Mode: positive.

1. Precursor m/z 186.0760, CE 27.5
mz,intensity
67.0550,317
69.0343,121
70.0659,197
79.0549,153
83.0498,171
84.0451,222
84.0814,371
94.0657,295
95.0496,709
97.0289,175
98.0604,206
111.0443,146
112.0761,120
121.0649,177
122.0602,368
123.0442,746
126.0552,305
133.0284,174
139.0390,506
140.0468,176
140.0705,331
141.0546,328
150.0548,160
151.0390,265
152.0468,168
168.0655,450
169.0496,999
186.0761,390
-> Likely formula C8H11NO4 ([M+H]+, ion C8H12NO4+). (p = 0.82).
Annotated peaks: m/z 67.0550 C5H7+; m/z 69.0343 C4H5O+; m/z 70.0659 C4H8N+; m/z 79.0549 C6H7+; m/z 83.0498 C5H7O+; m/z 84.0451 C4H6NO+; m/z 84.0814 C5H10N+; m/z 94.0657 C6H8N+ (loss of C2H4O4); m/z 95.0496 C6H7O+ (loss of C2H5NO3); m/z 97.0289 C5H5O2+ (loss of C3H7NO2); m/z 98.0604 C5H8NO+ (loss of C3H4O3); m/z 111.0443 C6H7O2+ (loss of C2H5NO2); m/z 112.0761 C6H10NO+ (loss of C2H2O3); m/z 122.0602 C7H8NO+ (loss of CH2O2 + H2O); m/z 123.0442 C7H7O2+ (loss of CH5NO2); m/z 126.0552 C6H8NO2+ (loss of C2H4O2); m/z 133.0284 C8H5O2+ (loss of 2 H2O + NH3); m/z 139.0390 C7H7O3+ (loss of CH5NO); m/z 140.0468 C7H8O3+•; m/z 140.0705 C7H10NO2+ (loss of CH2O2); m/z 141.0546 C7H9O3+ (loss of CH3NO); m/z 150.0548 C8H8NO2+ (loss of 2 H2O); m/z 151.0390 C8H7O3+ (loss of H2O + NH3); m/z 152.0468 C8H8O3+•; m/z 168.0655 C8H10NO3+ (loss of H2O); m/z 169.0496 C8H9O4+ (loss of NH3); m/z 186.0761 C8H12NO4+ (precursor)

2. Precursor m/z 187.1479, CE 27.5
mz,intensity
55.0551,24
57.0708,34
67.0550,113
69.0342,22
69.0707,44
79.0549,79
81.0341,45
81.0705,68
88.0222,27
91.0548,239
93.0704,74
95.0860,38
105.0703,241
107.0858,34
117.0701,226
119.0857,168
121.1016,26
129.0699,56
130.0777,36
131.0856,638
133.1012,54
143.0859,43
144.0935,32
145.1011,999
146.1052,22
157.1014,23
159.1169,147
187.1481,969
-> The ion is C14H19+. (p = 0.99).
Annotated peaks: m/z 67.0550 C5H7+; m/z 69.0707 C5H9+; m/z 79.0549 C6H7+; m/z 81.0705 C6H9+; m/z 91.0548 C7H7+ (loss of C7H12); m/z 93.0704 C7H9+ (loss of C7H10); m/z 105.0703 C8H9+ (loss of C6H10); m/z 117.0701 C9H9+ (loss of C5H10); m/z 119.0857 C9H11+ (loss of C5H8); m/z 129.0699 C10H9+ (loss of C4H10); m/z 131.0856 C10H11+ (loss of C4H8); m/z 133.1012 C10H13+ (loss of C4H6); m/z 143.0859 C11H11+ (loss of C3H8); m/z 145.1011 C11H13+ (loss of C3H6); m/z 159.1169 C12H15+ (loss of C2H4); m/z 187.1481 C14H19+ (precursor)

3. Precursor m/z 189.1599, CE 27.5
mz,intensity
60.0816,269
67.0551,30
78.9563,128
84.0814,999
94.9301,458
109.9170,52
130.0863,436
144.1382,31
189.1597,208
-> The ion is C9H21N2O2+. (p = 1.00).
Annotated peaks: m/z 60.0816 C3H10N+; m/z 84.0814 C5H10N+; m/z 130.0863 C6H12NO2+ (loss of C3H9N); m/z 189.1597 C9H21N2O2+ (precursor)

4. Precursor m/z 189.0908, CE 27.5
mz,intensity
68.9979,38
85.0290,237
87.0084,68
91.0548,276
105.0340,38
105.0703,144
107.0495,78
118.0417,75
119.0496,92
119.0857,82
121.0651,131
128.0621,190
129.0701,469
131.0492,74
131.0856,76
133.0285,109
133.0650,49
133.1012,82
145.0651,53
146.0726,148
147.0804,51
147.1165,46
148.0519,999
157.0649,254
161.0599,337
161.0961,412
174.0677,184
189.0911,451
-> The ion is C12H13O2+. (p = 1.00).
Annotated peaks: m/z 85.0290 C4H5O2+; m/z 91.0548 C7H7+ (loss of C5H6O2); m/z 105.0703 C8H9+ (loss of C4H4O2); m/z 107.0495 C7H7O+ (loss of C5H6O); m/z 119.0496 C8H7O+ (loss of C4H6O); m/z 119.0857 C9H11+ (loss of C3H2O2); m/z 121.0651 C8H9O+ (loss of C4H4O); m/z 128.0621 C10H8+•; m/z 129.0701 C10H9+ (loss of C2H4O2); m/z 131.0492 C9H7O+ (loss of C3H6O); m/z 131.0856 C10H11+ (loss of C2H2O2); m/z 133.0285 C8H5O2+ (loss of C4H8); m/z 133.0650 C9H9O+ (loss of C3H4O); m/z 133.1012 C10H13+ (loss of C2O2); m/z 145.0651 C10H9O+ (loss of C2H4O); m/z 146.0726 C10H10O+•; m/z 147.0804 C10H11O+ (loss of C2H2O); m/z 148.0519 C9H8O2+•; m/z 157.0649 C11H9O+ (loss of CH4O); m/z 161.0599 C10H9O2+ (loss of C2H4); m/z 161.0961 C11H13O+ (loss of CO); m/z 174.0677 C11H10O2+•; m/z 189.0911 C12H13O2+ (precursor)

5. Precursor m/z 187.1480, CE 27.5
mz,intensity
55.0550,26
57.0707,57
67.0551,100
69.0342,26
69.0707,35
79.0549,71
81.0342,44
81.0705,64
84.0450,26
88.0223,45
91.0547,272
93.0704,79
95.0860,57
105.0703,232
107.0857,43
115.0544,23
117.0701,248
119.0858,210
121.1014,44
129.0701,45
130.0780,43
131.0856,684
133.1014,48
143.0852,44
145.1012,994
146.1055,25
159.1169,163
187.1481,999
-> The ion is C14H19+. (p = 0.99).
Annotated peaks: m/z 57.0707 C4H9+; m/z 67.0551 C5H7+; m/z 79.0549 C6H7+; m/z 81.0705 C6H9+; m/z 91.0547 C7H7+ (loss of C7H12); m/z 93.0704 C7H9+ (loss of C7H10); m/z 95.0860 C7H11+ (loss of C7H8); m/z 105.0703 C8H9+ (loss of C6H10); m/z 107.0857 C8H11+ (loss of C6H8); m/z 117.0701 C9H9+ (loss of C5H10); m/z 119.0858 C9H11+ (loss of C5H8); m/z 121.1014 C9H13+ (loss of C5H6); m/z 129.0701 C10H9+ (loss of C4H10); m/z 131.0856 C10H11+ (loss of C4H8); m/z 133.1014 C10H13+ (loss of C4H6); m/z 143.0852 C11H11+ (loss of C3H8); m/z 145.1012 C11H13+ (loss of C3H6); m/z 159.1169 C12H15+ (loss of C2H4); m/z 187.1481 C14H19+ (precursor)

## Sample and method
Study organism: Portulaca oleracea
MS platform: Q Exactive
Dataset: Reference metabolome of Portulaca oleracea, several tissues, redundant spectra removed
